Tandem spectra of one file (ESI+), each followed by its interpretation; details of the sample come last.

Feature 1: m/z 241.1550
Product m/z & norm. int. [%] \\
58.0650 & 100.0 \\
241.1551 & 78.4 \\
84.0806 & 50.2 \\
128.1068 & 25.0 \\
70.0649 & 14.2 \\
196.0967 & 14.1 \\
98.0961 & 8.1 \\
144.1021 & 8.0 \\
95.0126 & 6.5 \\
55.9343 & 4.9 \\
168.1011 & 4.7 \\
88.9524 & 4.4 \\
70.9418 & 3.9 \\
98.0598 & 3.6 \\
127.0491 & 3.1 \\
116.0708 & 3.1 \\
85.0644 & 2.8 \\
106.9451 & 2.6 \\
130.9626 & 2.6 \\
Ion formula C12H21N2O3+; adduct and structure open. Likely class: Carboxylic acids and derivatives. It comes off at 1.2 min.
Possible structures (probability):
  0.30 N,N-dimethyl-prolyl-proline, C[N+]1(C)CCCC1C(=O)N1CCCC1C(=O)O as [M]+
  0.03 CN(C)CCC=CC(=O)N1CCCC1C(=O)O as [M+H]+ (in silico)
  0.67 not listed
Assigned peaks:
  58.0650 = C3H8N+ (C9H13NO3 lost)
  70.0649 = C4H8N+ (C8H13NO3 lost)
  84.0806 = C5H10N+ (C7H11NO3 lost)
  95.0126 = C5H3O2+ (C7H18N2O lost)
  98.0961 = C6H12N+ (C6H9NO3 lost)
  128.1068 = C7H14NO+ (C5H7NO2 lost)
  144.1021 = C7H14NO2+ (C5H7NO lost)
  168.1011 = C9H14NO2+ (C3H7NO lost)
  196.0967 = C10H14NO3+ (C2H7N lost)
  241.1551 = C12H21N2O3+ (precursor)

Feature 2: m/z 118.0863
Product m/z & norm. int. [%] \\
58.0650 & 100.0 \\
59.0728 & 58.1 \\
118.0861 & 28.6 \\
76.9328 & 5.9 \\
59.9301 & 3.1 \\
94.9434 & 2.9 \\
Ion formula C5H12NO2+; adduct and structure open. Likely class: Carboxylic acids and derivatives. It comes off at 1.4 min.
Assigned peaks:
  58.0650 = C3H8N+ (C2H4O2 lost)
  118.0861 = C5H12NO2+ (precursor)

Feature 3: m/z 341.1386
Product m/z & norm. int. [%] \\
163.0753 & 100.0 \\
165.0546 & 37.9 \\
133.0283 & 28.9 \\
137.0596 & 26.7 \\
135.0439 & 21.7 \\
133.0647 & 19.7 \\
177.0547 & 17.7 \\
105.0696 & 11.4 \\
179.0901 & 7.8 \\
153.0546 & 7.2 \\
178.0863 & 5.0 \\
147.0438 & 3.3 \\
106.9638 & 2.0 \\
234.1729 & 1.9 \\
Ion formula C20H21O5+; adduct and structure open. It comes off at 1.1 min.
Assigned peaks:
  105.0696 = C8H9+
  133.0283 = C8H5O2+
  133.0647 = C9H9O+
  135.0439 = C8H7O2+
  137.0596 = C8H9O2+
  153.0546 = C8H9O3+ (C12H12O2 lost)
  163.0753 = C10H11O2+ (C10H10O3 lost)
  165.0546 = C9H9O3+ (C11H12O2 lost)
  177.0547 = C10H9O3+ (C10H12O2 lost)

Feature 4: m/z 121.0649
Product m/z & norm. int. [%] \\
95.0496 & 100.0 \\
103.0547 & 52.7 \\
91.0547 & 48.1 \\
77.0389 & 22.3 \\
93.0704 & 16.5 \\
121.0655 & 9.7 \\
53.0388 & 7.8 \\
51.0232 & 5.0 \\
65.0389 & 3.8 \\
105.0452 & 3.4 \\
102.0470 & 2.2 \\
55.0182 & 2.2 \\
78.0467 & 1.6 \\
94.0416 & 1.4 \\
Ion formula C8H9O+; adduct and structure open. It comes off at 1.1 min.
Assigned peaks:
  51.0232 = C4H3+ (C4H6O lost)
  53.0388 = C4H5+ (C4H4O lost)
  77.0389 = C6H5+ (C2H4O lost)
  91.0547 = C7H7+ (CH2O lost)
  93.0704 = C7H9+ (CO lost)
  95.0496 = C6H7O+ (C2H2 lost)
  103.0547 = C8H7+ (H2O lost)
  121.0655 = C8H9O+ (precursor)

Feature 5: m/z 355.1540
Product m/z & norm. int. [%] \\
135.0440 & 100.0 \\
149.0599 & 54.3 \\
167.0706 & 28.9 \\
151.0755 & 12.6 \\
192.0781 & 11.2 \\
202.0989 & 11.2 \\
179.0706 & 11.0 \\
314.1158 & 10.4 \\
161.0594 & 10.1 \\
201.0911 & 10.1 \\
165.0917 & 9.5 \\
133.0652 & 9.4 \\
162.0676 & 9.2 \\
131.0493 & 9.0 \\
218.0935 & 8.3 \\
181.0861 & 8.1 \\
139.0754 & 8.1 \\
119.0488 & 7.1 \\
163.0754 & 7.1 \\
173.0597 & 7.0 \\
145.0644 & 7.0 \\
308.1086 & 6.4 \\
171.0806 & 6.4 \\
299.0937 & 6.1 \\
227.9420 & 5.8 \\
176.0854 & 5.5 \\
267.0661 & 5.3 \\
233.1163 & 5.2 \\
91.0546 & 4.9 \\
Ion formula C21H23O5+; adduct and structure open. It comes off at 1.3 min.
Assigned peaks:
  91.0546 = C7H7+
  119.0488 = C8H7O+
  131.0493 = C9H7O+
  133.0652 = C9H9O+
  135.0440 = C8H7O2+
  139.0754 = C8H11O2+
  145.0644 = C10H9O+
  149.0599 = C9H9O2+
  151.0755 = C9H11O2+
  161.0594 = C10H9O2+ (C11H14O3 lost)
  163.0754 = C10H11O2+ (C11H12O3 lost)
  165.0917 = C10H13O2+ (C11H10O3 lost)
  167.0706 = C9H11O3+ (C12H12O2 lost)
  171.0806 = C12H11O+ (C9H12O4 lost)
  173.0597 = C11H9O2+ (C10H14O3 lost)
  179.0706 = C10H11O3+ (C11H12O2 lost)
  181.0861 = C10H13O3+ (C11H10O2 lost)
  192.0781 = C11H12O3+•
  201.0911 = C13H13O2+ (C8H10O3 lost)
  202.0989 = C13H14O2+•
  233.1163 = C14H17O3+ (C7H6O2 lost)

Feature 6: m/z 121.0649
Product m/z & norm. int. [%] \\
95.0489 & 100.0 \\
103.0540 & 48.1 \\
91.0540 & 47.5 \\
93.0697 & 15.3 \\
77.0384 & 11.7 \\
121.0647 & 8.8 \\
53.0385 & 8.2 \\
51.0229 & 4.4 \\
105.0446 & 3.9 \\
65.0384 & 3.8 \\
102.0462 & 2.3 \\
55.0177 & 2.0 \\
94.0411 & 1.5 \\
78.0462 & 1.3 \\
Ion formula C8H9O+; adduct and structure open. It comes off at 1.1 min.
Assigned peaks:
  51.0229 = C4H3+ (C4H6O lost)
  53.0385 = C4H5+ (C4H4O lost)
  77.0384 = C6H5+ (C2H4O lost)
  91.0540 = C7H7+ (CH2O lost)
  93.0697 = C7H9+ (CO lost)
  95.0489 = C6H7O+ (C2H2 lost)
  103.0540 = C8H7+ (H2O lost)
  121.0647 = C8H9O+ (precursor)

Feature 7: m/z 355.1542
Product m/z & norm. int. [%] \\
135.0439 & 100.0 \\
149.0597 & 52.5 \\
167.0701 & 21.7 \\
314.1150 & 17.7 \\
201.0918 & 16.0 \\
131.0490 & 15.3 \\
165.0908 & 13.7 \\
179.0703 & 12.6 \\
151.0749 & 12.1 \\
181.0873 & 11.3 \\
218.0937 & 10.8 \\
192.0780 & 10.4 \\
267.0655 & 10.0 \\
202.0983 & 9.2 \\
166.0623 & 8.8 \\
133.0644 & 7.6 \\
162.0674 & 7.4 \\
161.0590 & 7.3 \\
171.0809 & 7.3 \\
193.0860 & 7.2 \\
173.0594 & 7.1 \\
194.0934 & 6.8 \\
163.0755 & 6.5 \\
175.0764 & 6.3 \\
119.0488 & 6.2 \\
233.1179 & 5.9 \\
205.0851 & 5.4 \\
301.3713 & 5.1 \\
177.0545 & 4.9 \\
Ion formula C21H23O5+; adduct and structure open. It comes off at 1.1 min.
Assigned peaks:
  119.0488 = C8H7O+
  131.0490 = C9H7O+
  133.0644 = C9H9O+
  135.0439 = C8H7O2+
  149.0597 = C9H9O2+
  151.0749 = C9H11O2+
  161.0590 = C10H9O2+ (C11H14O3 lost)
  163.0755 = C10H11O2+ (C11H12O3 lost)
  165.0908 = C10H13O2+ (C11H10O3 lost)
  167.0701 = C9H11O3+ (C12H12O2 lost)
  171.0809 = C12H11O+ (C9H12O4 lost)
  173.0594 = C11H9O2+ (C10H14O3 lost)
  177.0545 = C10H9O3+ (C11H14O2 lost)
  179.0703 = C10H11O3+ (C11H12O2 lost)
  192.0780 = C11H12O3+•
  193.0860 = C11H13O3+ (C10H10O2 lost)
  205.0851 = C12H13O3+ (C9H10O2 lost)
  218.0937 = C13H14O3+•
  267.0655 = C16H11O4+ (C5H12O lost)
  314.1150 = C18H18O5+•

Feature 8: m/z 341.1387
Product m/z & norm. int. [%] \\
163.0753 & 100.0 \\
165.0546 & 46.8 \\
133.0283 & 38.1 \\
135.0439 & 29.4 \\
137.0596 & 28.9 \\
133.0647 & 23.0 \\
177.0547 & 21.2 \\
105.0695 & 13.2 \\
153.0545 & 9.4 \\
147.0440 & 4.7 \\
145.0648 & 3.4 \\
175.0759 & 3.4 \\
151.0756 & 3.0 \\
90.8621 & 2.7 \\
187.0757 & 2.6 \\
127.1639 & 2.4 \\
Ion formula C20H21O5+; adduct and structure open. It comes off at 1.4 min.
Assigned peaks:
  105.0695 = C8H9+
  133.0283 = C8H5O2+
  133.0647 = C9H9O+
  135.0439 = C8H7O2+
  137.0596 = C8H9O2+
  147.0440 = C9H7O2+ (C11H14O3 lost)
  153.0545 = C8H9O3+ (C12H12O2 lost)
  163.0753 = C10H11O2+ (C10H10O3 lost)
  165.0546 = C9H9O3+ (C11H12O2 lost)
  177.0547 = C10H9O3+ (C10H12O2 lost)

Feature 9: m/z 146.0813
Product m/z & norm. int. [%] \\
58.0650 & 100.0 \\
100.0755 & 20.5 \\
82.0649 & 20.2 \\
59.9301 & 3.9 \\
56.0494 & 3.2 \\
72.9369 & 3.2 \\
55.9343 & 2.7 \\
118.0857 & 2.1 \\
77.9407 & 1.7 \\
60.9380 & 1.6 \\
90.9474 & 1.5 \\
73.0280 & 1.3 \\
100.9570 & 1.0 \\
Likely formula C6H11NO3 ([M+H]+, ion C6H12NO3+). It comes off at 1.2 min.
Possible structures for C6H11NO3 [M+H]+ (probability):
  0.34 2-acetamidobutanoic acid, CCC(NC(C)=O)C(=O)O
  0.03 CN1CC(O)C(=O)C1CO (in silico)
  0.63 not listed
Assigned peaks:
  58.0650 = C3H8N+ (C3H4O3 lost)
  82.0649 = C5H8N+ (CH2O2 + H2O lost)
  100.0755 = C5H10NO+ (CH2O2 lost)

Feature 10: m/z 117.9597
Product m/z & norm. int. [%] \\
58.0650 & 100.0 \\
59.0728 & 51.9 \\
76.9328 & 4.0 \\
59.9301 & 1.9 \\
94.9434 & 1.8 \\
Unassigned. It comes off at 1.1 min.

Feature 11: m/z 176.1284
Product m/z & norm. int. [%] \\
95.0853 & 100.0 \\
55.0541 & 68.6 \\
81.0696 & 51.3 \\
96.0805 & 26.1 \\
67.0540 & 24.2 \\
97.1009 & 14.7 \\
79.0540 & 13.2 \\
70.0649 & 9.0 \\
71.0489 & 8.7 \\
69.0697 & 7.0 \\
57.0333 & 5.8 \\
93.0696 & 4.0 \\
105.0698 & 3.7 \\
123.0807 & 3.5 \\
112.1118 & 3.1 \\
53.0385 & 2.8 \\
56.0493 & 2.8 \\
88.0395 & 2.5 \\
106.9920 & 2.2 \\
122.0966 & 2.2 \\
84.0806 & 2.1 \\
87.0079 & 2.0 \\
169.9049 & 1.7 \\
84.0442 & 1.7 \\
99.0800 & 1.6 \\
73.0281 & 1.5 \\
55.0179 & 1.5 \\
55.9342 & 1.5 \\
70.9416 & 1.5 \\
Likely formula C8H17NO3 ([M+H]+, ion C8H18NO3+). It comes off at 1.1 min.
Assigned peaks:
  55.0541 = C4H7+ (C4H11NO3 lost)
  57.0333 = C3H5O+ (C5H13NO2 lost)
  67.0540 = C5H7+ (C3H11NO3 lost)
  69.0697 = C5H9+ (C3H9NO3 lost)
  70.0649 = C4H8N+ (C4H10O3 lost)
  71.0489 = C4H7O+ (C4H11NO2 lost)
  79.0540 = C6H7+ (C2H11NO3 lost)
  81.0696 = C6H9+ (C2H9NO3 lost)
  95.0853 = C7H11+ (CH7NO3 lost)
  96.0805 = C6H10N+ (C2H8O3 lost)
  97.1009 = C7H13+ (CH5NO3 lost)

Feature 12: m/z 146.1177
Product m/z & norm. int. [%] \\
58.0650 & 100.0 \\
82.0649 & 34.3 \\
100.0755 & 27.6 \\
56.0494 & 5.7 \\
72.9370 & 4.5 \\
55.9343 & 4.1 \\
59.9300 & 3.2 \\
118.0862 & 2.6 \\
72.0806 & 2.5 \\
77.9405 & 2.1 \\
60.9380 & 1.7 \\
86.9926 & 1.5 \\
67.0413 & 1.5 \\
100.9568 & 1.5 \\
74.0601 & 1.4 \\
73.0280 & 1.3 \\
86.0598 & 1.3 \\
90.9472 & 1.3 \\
Ion formula C7H16NO2+; adduct and structure open. It comes off at 1.2 min.
Assigned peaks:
  56.0494 = C3H6N+ (C4H10O2 lost)
  58.0650 = C3H8N+ (C4H8O2 lost)
  82.0649 = C5H8N+ (C2H8O2 lost)
  100.0755 = C5H10NO+ (C2H6O lost)

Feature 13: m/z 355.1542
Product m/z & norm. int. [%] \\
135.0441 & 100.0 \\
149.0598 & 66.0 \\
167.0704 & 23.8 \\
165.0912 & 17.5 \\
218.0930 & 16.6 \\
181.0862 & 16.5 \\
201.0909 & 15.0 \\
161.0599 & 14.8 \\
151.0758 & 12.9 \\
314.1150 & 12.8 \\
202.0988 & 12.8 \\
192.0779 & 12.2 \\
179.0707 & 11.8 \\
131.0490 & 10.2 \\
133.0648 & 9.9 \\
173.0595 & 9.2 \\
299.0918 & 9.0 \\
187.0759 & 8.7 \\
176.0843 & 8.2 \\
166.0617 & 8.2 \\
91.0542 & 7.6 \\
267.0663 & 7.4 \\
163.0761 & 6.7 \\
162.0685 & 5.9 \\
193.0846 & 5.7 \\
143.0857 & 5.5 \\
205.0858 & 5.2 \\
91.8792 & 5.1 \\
Ion formula C21H23O5+; adduct and structure open. It comes off at 0.6 min.
Assigned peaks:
  91.0542 = C7H7+
  131.0490 = C9H7O+
  133.0648 = C9H9O+
  135.0441 = C8H7O2+
  143.0857 = C11H11+
  149.0598 = C9H9O2+
  151.0758 = C9H11O2+
  161.0599 = C10H9O2+ (C11H14O3 lost)
  165.0912 = C10H13O2+ (C11H10O3 lost)
  167.0704 = C9H11O3+ (C12H12O2 lost)
  173.0595 = C11H9O2+ (C10H14O3 lost)
  179.0707 = C10H11O3+ (C11H12O2 lost)
  181.0862 = C10H13O3+ (C11H10O2 lost)
  187.0759 = C12H11O2+ (C9H12O3 lost)
  192.0779 = C11H12O3+•
  201.0909 = C13H13O2+ (C8H10O3 lost)
  202.0988 = C13H14O2+•
  205.0858 = C12H13O3+ (C9H10O2 lost)
  218.0930 = C13H14O3+•
  299.0918 = C17H15O5+ (C4H8 lost)
  314.1150 = C18H18O5+•

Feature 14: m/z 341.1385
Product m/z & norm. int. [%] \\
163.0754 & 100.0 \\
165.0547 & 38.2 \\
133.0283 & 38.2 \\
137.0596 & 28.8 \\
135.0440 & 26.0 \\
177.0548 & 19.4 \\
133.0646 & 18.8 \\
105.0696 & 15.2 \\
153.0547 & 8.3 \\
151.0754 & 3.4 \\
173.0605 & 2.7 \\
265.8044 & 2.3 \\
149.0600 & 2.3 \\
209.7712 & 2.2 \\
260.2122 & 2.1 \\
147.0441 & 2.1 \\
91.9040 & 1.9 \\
Ion formula C20H21O5+; adduct and structure open. It comes off at 0.6 min.
Assigned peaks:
  105.0696 = C8H9+
  133.0283 = C8H5O2+
  133.0646 = C9H9O+
  135.0440 = C8H7O2+
  137.0596 = C8H9O2+
  153.0547 = C8H9O3+ (C12H12O2 lost)
  163.0754 = C10H11O2+ (C10H10O3 lost)
  165.0547 = C9H9O3+ (C11H12O2 lost)
  177.0548 = C10H9O3+ (C10H12O2 lost)

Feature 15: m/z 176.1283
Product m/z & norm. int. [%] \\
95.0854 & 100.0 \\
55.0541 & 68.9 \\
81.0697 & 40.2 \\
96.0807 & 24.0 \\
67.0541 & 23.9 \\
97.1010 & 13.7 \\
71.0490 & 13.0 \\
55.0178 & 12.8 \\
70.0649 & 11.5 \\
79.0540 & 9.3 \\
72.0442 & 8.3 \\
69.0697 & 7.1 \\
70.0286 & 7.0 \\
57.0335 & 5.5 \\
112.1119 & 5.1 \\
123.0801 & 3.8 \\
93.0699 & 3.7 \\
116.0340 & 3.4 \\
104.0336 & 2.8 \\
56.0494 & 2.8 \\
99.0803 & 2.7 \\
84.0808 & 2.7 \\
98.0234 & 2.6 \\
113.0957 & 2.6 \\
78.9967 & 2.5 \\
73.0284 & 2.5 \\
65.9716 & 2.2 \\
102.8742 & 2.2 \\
Likely formula C8H17NO3 ([M+H]+, ion C8H18NO3+). It comes off at 1.0 min.
Assigned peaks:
  55.0178 = C3H3O+ (C5H15NO2 lost)
  55.0541 = C4H7+ (C4H11NO3 lost)
  57.0335 = C3H5O+ (C5H13NO2 lost)
  67.0541 = C5H7+ (C3H11NO3 lost)
  69.0697 = C5H9+ (C3H9NO3 lost)
  70.0286 = C3H4NO+ (C5H14O2 lost)
  70.0649 = C4H8N+ (C4H10O3 lost)
  71.0490 = C4H7O+ (C4H11NO2 lost)
  72.0442 = C3H6NO+ (C5H12O2 lost)
  79.0540 = C6H7+ (C2H11NO3 lost)
  81.0697 = C6H9+ (C2H9NO3 lost)
  95.0854 = C7H11+ (CH7NO3 lost)
  96.0807 = C6H10N+ (C2H8O3 lost)
  97.1010 = C7H13+ (CH5NO3 lost)
  112.1119 = C7H14N+ (CH2O2 + H2O lost)

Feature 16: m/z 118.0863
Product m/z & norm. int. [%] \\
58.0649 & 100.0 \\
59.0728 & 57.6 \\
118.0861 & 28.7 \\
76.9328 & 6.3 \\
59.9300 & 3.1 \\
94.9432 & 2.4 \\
Ion formula C5H12NO2+; adduct and structure open. Likely class: Carboxylic acids and derivatives. It comes off at 1.6 min.
Assigned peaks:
  58.0649 = C3H8N+ (C2H4O2 lost)
  118.0861 = C5H12NO2+ (precursor)

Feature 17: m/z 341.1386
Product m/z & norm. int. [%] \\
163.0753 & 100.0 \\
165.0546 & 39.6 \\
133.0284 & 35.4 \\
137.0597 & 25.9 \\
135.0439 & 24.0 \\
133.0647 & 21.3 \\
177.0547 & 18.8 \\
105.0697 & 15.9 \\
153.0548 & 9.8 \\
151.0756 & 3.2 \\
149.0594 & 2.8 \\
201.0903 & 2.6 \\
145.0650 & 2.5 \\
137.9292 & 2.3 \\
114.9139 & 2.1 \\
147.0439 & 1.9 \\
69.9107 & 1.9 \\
Ion formula C20H21O5+; adduct and structure open. It comes off at 0.6 min.
Assigned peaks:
  105.0697 = C8H9+
  133.0284 = C8H5O2+
  133.0647 = C9H9O+
  135.0439 = C8H7O2+
  137.0597 = C8H9O2+
  153.0548 = C8H9O3+ (C12H12O2 lost)
  163.0753 = C10H11O2+ (C10H10O3 lost)
  165.0546 = C9H9O3+ (C11H12O2 lost)
  177.0547 = C10H9O3+ (C10H12O2 lost)

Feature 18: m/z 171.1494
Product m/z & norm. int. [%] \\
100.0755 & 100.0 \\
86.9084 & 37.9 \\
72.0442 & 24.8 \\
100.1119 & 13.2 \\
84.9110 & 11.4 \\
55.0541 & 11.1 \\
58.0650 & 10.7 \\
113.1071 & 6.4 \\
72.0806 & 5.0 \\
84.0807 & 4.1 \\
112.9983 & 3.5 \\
Ion formula C9H19N2O+; adduct and structure open. It comes off at 0.7 min.
Possible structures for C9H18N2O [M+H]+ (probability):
  0.14 N-(3-pyrrolidin-1-ylpropyl)acetamide, CC(=O)NCCCN1CCCC1 (in silico)
  0.86 not listed
Assigned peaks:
  55.0541 = C4H7+ (C5H12N2O lost)
  58.0650 = C3H8N+ (C6H11NO lost)
  72.0442 = C3H6NO+ (C6H13N lost)
  72.0806 = C4H10N+ (C5H9NO lost)
  84.0807 = C5H10N+ (C4H9NO lost)
  100.0755 = C5H10NO+ (C4H9N lost)
  100.1119 = C6H14N+ (C3H5NO lost)
  113.1071 = C6H13N2+ (C3H6O lost)

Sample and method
Source: Piper
MS platform: Orbitrap ID-X
Study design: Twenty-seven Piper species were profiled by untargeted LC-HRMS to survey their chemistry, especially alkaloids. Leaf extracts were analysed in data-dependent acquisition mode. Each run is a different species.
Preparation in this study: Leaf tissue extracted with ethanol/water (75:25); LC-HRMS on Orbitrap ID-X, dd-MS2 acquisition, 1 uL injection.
Sample: material: leaf; extract: ethanol/water 75:25; method: LC-HRMS Orbitrap ID-X, dd-MS2, 1 uL injection
Study: Piper Plants LC-HRMS Screening
